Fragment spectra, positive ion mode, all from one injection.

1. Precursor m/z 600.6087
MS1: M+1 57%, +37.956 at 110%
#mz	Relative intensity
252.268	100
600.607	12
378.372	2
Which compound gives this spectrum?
No annotation. RT 13.2 min. Collision energy 25.

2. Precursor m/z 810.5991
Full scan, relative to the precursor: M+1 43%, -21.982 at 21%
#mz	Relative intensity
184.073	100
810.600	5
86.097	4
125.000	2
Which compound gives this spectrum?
Ion C46H85NO8P+, likely [M+H]+ of C46H84NO8P; structure open. Class: Glycerophospholipids. RT 13.2 min. Collision energy 25.
Peak formulas, by exact mass: 86.097 = C5H12N+; 184.073 = C5H15NO4P+; 810.600 = precursor

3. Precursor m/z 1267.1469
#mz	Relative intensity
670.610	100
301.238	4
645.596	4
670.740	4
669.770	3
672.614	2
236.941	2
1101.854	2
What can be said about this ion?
Not annotated. RT 13.2 min. Collision energy 25.

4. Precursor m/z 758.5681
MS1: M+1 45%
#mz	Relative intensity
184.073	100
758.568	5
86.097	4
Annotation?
[M+H]+ of PC 34:2, C42H80NO8P. RT 13.3 min. Collision energy 25.
Peak formulas, by exact mass: 184.073 = C5H15NO4P+; 758.568 = precursor

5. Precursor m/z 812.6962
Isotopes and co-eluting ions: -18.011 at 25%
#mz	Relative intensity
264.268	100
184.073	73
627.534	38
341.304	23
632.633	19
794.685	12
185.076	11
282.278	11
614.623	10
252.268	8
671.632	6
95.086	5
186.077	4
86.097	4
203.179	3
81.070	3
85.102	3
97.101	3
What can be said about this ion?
Lipid: HexCer 18:1;O2/24:0 (C48H93NO8, [M+H]+). RT 13.2 min. Collision energy 25.
Peak formulas, by exact mass: 95.086 = C7H11+; 252.268 = C17H34N+; 264.268 = C18H34N+; 282.278 = C18H36NO+; 341.304 = C21H41O3+; 614.623 = C42H80NO+; 632.633 = C42H82NO2+; 671.632 = C45H83O3+; 794.685 = C48H92NO7+ loss of H2O

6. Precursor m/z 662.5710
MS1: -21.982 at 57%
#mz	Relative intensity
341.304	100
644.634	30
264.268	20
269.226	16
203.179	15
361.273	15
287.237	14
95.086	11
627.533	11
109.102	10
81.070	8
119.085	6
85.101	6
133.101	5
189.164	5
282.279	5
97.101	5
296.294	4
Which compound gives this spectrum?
diacylglycerol; DG 18:0_20:4; C41H72O5; [M+NH4]+. RT 13.3 min. Collision energy 25.
Peak formulas, by exact mass: 81.070 = C6H9+; 85.101 = C6H13+; 95.086 = C7H11+; 97.101 = C7H13+; 109.102 = C8H13+; 119.085 = C9H11+; 133.101 = C10H13+; 189.164 = C14H21+; 203.179 = C15H23+; 264.268 = C18H34N+; 269.226 = C20H29+; 282.279 = C18H36NO+; 287.237 = C20H31O+; 341.304 = C21H41O3+; 361.273 = C23H37O3+; 627.533 = C41H71O4+ loss of H2O + NH3

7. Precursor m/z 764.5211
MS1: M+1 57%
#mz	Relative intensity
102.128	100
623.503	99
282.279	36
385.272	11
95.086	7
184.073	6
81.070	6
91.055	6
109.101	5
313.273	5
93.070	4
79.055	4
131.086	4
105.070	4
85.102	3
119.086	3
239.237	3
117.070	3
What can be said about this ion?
The ion is C43H75NO8P+. RT 13.3 min. Collision energy 25.
Peak formulas, by exact mass: 79.055 = C6H7+; 81.070 = C6H9+; 91.055 = C7H7+; 93.070 = C7H9+; 95.086 = C7H11+; 102.128 = C6H16N+; 109.101 = C8H13+; 184.073 = C5H15NO4P+; 282.279 = C18H36NO+; 385.272 = C18H42O6P+

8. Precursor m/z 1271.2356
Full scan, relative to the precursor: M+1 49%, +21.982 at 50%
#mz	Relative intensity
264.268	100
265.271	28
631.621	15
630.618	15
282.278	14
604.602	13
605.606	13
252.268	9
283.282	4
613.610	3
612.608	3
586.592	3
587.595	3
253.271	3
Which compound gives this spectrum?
No annotation. RT 13.3 min. Collision energy 25.

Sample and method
Species: Mus musculus
Mass spectrometer: Thermo Q Exactive Plus Orbitrap
Study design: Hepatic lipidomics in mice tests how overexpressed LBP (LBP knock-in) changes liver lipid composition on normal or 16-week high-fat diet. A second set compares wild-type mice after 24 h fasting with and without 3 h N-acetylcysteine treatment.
Genotype: wild type
Material: liver
Method: positive mode, reversed phase C18
Treatment: 24 h fasting then N-acetylcysteine
Time: 3 h NAC
Data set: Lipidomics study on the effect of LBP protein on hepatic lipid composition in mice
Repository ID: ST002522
